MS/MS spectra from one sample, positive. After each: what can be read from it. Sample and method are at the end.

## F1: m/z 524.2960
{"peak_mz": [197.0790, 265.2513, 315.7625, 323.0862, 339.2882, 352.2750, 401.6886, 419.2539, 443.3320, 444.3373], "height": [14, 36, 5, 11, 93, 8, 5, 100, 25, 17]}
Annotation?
Assigned ions: 419.2539 C21H40O6P+, 339.2882 C21H39O3+, 323.0862 C12H20O8P+, 265.2513 C18H33O+. Ion formula C24H47NO9P+; adduct and structure open. Class: Glycerophospholipids. It comes off at 204 s.

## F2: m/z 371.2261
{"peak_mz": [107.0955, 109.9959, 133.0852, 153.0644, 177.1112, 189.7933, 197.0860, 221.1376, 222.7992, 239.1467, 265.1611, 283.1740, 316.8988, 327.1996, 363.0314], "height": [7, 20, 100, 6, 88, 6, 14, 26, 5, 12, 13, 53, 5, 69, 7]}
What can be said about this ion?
Fragments: 327.1996 C14H31O8+, 177.1112 C8H17O4+, 133.0852 C6H13O3+. Ion formula C16H35O9+; adduct and structure open. It comes off at 231 s.

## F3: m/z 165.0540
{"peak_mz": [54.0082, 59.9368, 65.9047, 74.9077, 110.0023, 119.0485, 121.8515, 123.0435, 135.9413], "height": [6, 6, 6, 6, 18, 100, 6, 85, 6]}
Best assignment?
Main product ions: 123.0435 C7H7O2+, 119.0485 C8H7O+. Ion formula C9H9O3+; adduct and structure open. It comes off at 620 s.

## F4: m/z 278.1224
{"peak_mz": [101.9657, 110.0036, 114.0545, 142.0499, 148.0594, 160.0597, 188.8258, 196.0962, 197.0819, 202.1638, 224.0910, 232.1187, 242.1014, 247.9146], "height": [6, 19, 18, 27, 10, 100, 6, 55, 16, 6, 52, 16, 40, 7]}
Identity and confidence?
Fragment formulas: 242.1014 C11H16NO5+, 224.0910 C11H14NO4+, 196.0962 C10H14NO3+, 160.0597 C6H10NO4+, 142.0499 C6H8NO3+, 114.0545 C5H8NO2+. C11H20NO7+; most likely C11H19NO7 as [M+H]+. No structure assigned. It comes off at 691 s.

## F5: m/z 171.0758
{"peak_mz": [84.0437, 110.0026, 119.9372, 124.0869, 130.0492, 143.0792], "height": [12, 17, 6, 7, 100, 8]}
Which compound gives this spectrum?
Ion formula C7H11N2O3+; adduct and structure open. It comes off at 692 s.

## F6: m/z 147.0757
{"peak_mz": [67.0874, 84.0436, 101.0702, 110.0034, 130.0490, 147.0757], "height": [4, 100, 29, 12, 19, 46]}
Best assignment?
Peaks explained: 130.0490 C5H8NO3+, 101.0702 C4H9N2O+, 84.0436 C4H6NO+. C5H11N2O3+; most likely C5H10N2O3 as [M+H]+. No structure assigned. Class: Carboxylic acids and derivatives. It comes off at 760 s.
Possible structures for C5H10N2O3 [M+H]+ (probability): Glutamine, NC(=O)CCC(N)C(=O)O: 0.34; none of these: 0.66

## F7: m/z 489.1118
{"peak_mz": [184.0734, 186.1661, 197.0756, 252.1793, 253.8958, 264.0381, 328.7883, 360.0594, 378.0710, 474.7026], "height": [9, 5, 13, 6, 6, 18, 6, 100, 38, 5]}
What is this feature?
Assigned ions: 378.0710 C10H22NO10P2+, 252.1793 C11H26NO5+, 184.0734 C5H15NO4P+. Ion formula C14H27N4O11P2+; adduct and structure open. It comes off at 781 s.

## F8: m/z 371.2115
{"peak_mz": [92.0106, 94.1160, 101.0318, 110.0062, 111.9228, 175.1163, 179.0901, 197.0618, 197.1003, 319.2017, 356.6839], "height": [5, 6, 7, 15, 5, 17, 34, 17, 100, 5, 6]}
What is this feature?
Fragment formulas: 197.1003 C6H14N4NaO2+, 179.0901 C6H12N4NaO+. Ion formula C12H28N8NaO4+; adduct and structure open. It comes off at 1511 s.

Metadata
Organism or sample type: Schizosaccharomyces pombe
MS platform: LTQ Orbitrap Classic (Thermo Scientific)
Material: cell extract
Project: MetaboLights MTBLS316 - GNPS Specific biomarkers for stochastic division patterns and starvation-induced quiescence under limited glucose levels in fission yeast
Tags: Schizosaccharomyces pombe
MassIVE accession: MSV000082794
